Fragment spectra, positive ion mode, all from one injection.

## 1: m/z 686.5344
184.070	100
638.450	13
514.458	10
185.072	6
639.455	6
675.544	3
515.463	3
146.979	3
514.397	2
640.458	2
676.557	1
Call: No annotation. Eluted at 8.0 min.

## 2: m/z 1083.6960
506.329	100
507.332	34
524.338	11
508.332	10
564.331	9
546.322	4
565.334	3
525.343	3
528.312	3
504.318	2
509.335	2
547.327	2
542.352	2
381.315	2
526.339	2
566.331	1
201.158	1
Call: The ion is C58H103N2O12S2+. Class: Steroids and steroid derivatives. Eluted at 5.4 min.
Possible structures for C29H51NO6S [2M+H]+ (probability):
- 3alpha,7alpha-dihydroxy-5beta-cholestan-26-oyl taurine, CC(CCCC(C)C1CCC2C3C(O)CC4CC(O)CCC4(C)C3CCC12C)C(=O)NCCS(=O)(=O)O (0.30)
- not listed (0.70)

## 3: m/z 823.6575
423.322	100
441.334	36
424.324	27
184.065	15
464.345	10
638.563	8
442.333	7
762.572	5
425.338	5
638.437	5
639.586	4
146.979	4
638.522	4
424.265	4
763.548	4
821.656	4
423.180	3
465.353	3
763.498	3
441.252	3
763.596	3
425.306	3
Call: The ion is C54H88NaO4+. Class: Steroids and steroid derivatives. Eluted at 8.0 min.

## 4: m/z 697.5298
514.454	100
638.451	51	C34H66NNaO6P+ (loss of C3H9N)
515.465	39
146.977	36
639.450	29	C33H65N2NaO6P+ (loss of C4H10)
311.290	28
697.538	25
516.464	19
226.951	17
514.375	15
200.952	12
158.962	11
413.299	9
492.480	9	C32H62NO2+
640.481	8
307.192	8
312.281	7
695.459	7
252.230	7
638.348	6
164.987	6
190.913	5
Call: Ion C37H75N2NaO6P+, likely [M+Na]+ of C37H75N2O6P; structure open. Eluted at 9.0 min.

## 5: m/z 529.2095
292.092	100	C16H15NNaO3+
238.122	59
239.123	15
260.100	15
293.094	13
529.203	11	C32H30N2NaO4+ (precursor)
471.303	11
117.062	7
105.027	6
238.073	5
485.314	5
261.109	4
472.307	4
142.066	3
253.204	3
380.309	3
118.075	3
327.080	3
260.069	3
486.329	3
233.123	3
255.211	2
Call: Asperphenamate, O=C(NC(COC(=O)C(Cc1ccccc1)NC(=O)c1ccccc1)Cc1ccccc1)c1ccccc1; C32H30N2O4, [M+Na]+. No standard was run. Class: Carboxylic acids and derivatives. Eluted at 6.0 min.
Possible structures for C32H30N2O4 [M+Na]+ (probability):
- Asperphenamate, O=C(NC(COC(=O)C(Cc1ccccc1)NC(=O)c1ccccc1)Cc1ccccc1)c1ccccc1 (0.93)
- not listed (0.07)

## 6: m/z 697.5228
514.457	100
638.447	53	C34H66NNaO6P+ (loss of C3H9N)
515.460	34
146.978	32
184.071	24
639.455	17
697.527	16	C37H75N2NaO6P+ (precursor)
516.474	13
640.466	12	C34H68NNaO6P+ (loss of C3H7N)
492.475	5
474.464	5
641.470	3
252.230	3
517.471	3
638.297	2
493.482	2
517.435	2
639.343	2
264.265	2
475.464	2
514.286	2
164.987	1
Call: Ion C37H75N2NaO6P+, likely [M+Na]+ of C37H75N2O6P; structure open. Class: Sphingolipids. Eluted at 8.4 min.

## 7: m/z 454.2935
313.272	100	C19H37O3+
314.274	21
381.307	16
282.280	15	C18H36NO+
313.229	10
411.196	9
189.074	8
173.091	7
255.215	7
213.162	7	C16H21+
281.219	7
228.183	7
282.228	7
253.189	6
147.107	6
156.002	6
159.110	6
143.082	6
429.195	6
383.326	6
179.091	5
397.319	5
Call: lysophosphatidylethanolamine; LPE 16:0; C21H44NO7P; [M+H]+. Eluted at 5.8 min.

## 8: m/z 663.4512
495.263	100	C30H40O4P+
551.327	57	C34H48O4P+
439.199	41	C26H32O4P+
496.267	31
607.390	23	C38H56O4P+ (loss of C4H8)
552.326	21
383.140	10	C22H24O4P+
440.203	8
608.391	7
497.266	6
663.450	5	C42H64O4P+ (precursor)
553.332	5
363.161	2
384.150	2
552.237	2
441.199	2
327.083	2
609.400	1	C38H58O4P+ (loss of C4H6)
307.110	1
327.067	1
496.141	1
495.062	1
Call: Putatively Tris(2,4-di-tert-butylphenyl)phosphate (C42H63O4P, [M+H]+): CC(C)(C)c1ccc(OP(=O)(Oc2ccc(C(C)(C)C)cc2C(C)(C)C)Oc2ccc(C(C)(C)C)cc2C(C)(C)C)c(C(C)(C)C)c1. Belongs to Organic acids and derivatives > Organic phosphoric acids and derivatives. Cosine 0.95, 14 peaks. Eluted at 9.8 min.

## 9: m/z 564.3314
148.000	100	C5H3NNaO3+
528.310	86
529.312	33
530.308	7
546.325	7	C29H49NNaO5S+ (loss of H2O)
149.997	5	C5H5NNaOS+
149.001	4
366.170	3
544.279	3
352.157	3
403.302	3
406.195	3
118.080	3
378.174	3
402.310	3
547.326	2
253.196	2
561.276	2
380.177	2
526.307	2
142.935	2
379.171	2
Call: Ion C29H51NNaO6S+, likely [M+Na]+ of C29H51NO6S; structure open. Class: Steroids and steroid derivatives. Eluted at 5.4 min.
Possible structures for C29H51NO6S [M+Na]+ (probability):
- 3alpha,7alpha-dihydroxy-5beta-cholestan-26-oyl taurine, CC(CCCC(C)C1CCC2C3C(O)CC4CC(O)CCC4(C)C3CCC12C)C(=O)NCCS(=O)(=O)O (0.30)
- CC(CCCCCC(=O)NCCS(=O)(=O)O)C1CCC2C3CCC4CC(O)CCC4(C)C3CC(O)C12C (in silico) (0.03)
- not listed (0.67)

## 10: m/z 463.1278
225.040	100	C8H11F2O3S+
299.060	82
223.062	46
300.061	25
226.038	20
285.009	17
227.028	12
167.049	11
283.029	9
281.047	9	C11H12F3O3S+
224.061	9
207.029	9
355.071	8
301.052	6	C14H12F3O2S+
383.323	5
356.068	5
366.324	5
179.104	5	C9H14F3+
286.007	4
303.019	4	C15H6F3N2S+
179.169	4
284.028	4
Call: The ion is C23H22F3N2O3S+. Eluted at 7.1 min.

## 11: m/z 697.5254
514.458	100
638.450	66	C34H66NNaO6P+ (loss of C3H9N)
515.461	36
639.454	26
697.525	26	C37H75N2NaO6P+ (precursor)
146.978	22
516.466	7
640.458	5
474.464	5
492.476	4
252.230	2
164.989	1
475.468	1
493.482	1
184.072	1
Call: Lipid SM 32:1;O2 (C37H75N2O6P, [M+Na]+); chains and positions are not fixed. Eluted at 7.9 min.

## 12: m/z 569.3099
471.344	100	C28H48NaO4+ (loss of H2O4S)
453.334	47	C25H50NaO3S+
472.348	36
489.355	35	C28H50NaO5+ (loss of SO3)
454.333	10
490.357	10
518.326	6
473.359	5
488.345	5
487.341	4
435.314	4
469.330	4
393.310	4
253.193	3
126.015	3
145.096	3
264.119	3
213.159	3
455.337	3
255.209	3
491.363	2
173.126	2
Call: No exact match. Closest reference: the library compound, CC(CCCC(C)(O)COS(=O)(=O)O)C1CCC2C3C(O)CC4CC(O)CCC4(C)C3CC(O)C12C ([M+Na]+ 555.2962), shifted by +14.0157 (+CH2). (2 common, 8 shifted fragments) So [M+Na]+ of C28H50O8S. The scaffold is a hypothesis. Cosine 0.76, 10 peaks. Eluted at 5.2 min.

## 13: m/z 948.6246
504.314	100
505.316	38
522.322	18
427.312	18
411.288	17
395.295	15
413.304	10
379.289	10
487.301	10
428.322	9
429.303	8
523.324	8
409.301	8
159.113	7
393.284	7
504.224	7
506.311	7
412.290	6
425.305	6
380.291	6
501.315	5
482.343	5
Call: Not annotated. Eluted at 5.1 min.

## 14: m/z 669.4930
486.425	100
610.418	55	C32H62NNaO6P+ (loss of C3H9N)
487.431	36
146.978	24
611.420	21
669.494	17	C35H71N2NaO6P+ (precursor)
184.070	12
488.431	5
446.430	5	C28H57NNaO+
612.431	5	C32H64NNaO6P+ (loss of C3H7N)
464.442	4
252.228	2
447.436	2
465.445	1
164.991	1
206.058	1
Call: Ion C35H71N2NaO6P+, likely [M+Na]+ of C35H71N2O6P; structure open. Class: Sphingolipids. Eluted at 7.3 min.

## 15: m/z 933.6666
413.302	100	C27H41O3+
395.293	92	C27H39O2+
411.287	59	C27H39O3+
271.204	42	C19H27O+
255.209	38	C19H27+
431.313	34	C27H43O4+
414.306	32
283.240	28	C21H31+
396.298	24
393.280	24	C27H37O2+
429.298	22	C27H41O4+
412.292	20
253.192	19
301.249	17
449.323	13
504.315	13
432.318	11
343.260	11	C23H35O2+
482.345	10
325.251	10	C23H33O+
273.217	10
394.279	9
Call: The ion is C54H93O12+. Class: Steroids and steroid derivatives. Eluted at 5.1 min.
Possible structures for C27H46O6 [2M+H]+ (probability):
- CC(CCC(O)C(C)C1C(O)CC2C3C(O)CC4CC(O)CCC4(C)C3CCC21C)C(=O)O (0.28)
- CC(CCC(O)C(C)C1CC(O)C2C3C(O)CC4CC(O)CCC4(C)C3CCC12C)C(=O)O (0.08)
- CC(CCC(O)C(C)C1CCC2C3C(O)CC4CC(O)CCC4(C)C3CC(O)C12C)C(=O)O (0.07)
- not listed (0.57)

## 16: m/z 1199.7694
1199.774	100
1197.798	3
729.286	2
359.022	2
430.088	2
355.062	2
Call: No confident match or formula. Eluted at 9.4 min.

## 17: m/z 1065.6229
479.281	100
399.323	77	C27H43O2+
381.313	75	C27H41O+
461.271	59
504.314	49
522.324	33
480.283	29
497.291	28
363.303	26	C27H39+
533.312	25
417.336	25
453.357	24
382.319	24
400.326	21
435.347	21
462.274	19
505.313	14
540.339	13
905.706	13
523.327	10
498.295	9
481.286	8
Call: Ion formula probably C54H97O16S2+. Eluted at 4.6 min.

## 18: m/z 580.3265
148.000	100	C5H3NNaO3+
526.295	69
527.298	23
544.300	21
562.316	13	C29H49NNaO6S+ (loss of H2O)
528.293	7
578.286	7
545.305	6
149.998	6	C5H5NNaOS+
504.308	6
580.321	6	C29H51NNaO7S+ (precursor)
401.273	5	C22H41O4S+
506.315	5
455.308	5
563.314	4
560.264	4
505.312	4
379.293	3
546.301	3
147.956	3
526.179	3
400.290	3
Call: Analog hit: (((3a,7a,14a)-3,7,14-trihydroxy-24-oxocholan-24-yl)amino)ethanesulfonic acid | CC(CCC(=O)NCCS(=O)(=O)O)C1CCC2(O)C3C(O)CC4CC(O)CCC4(C)C3CCC12C | [M+Na]+ | delta +42.0470 | +C3H6. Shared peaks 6, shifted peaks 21. So [M+Na]+ of C29H51NO7S. The scaffold is a hypothesis. Eluted at 4.7 min.

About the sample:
Source given for the study: animalia
Instrument: maXis
Preparation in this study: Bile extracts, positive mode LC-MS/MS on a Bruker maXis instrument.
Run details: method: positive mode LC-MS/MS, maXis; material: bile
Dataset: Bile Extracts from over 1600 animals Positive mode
Tags: Bile Acids, Animals, Bile Salts
MassIVE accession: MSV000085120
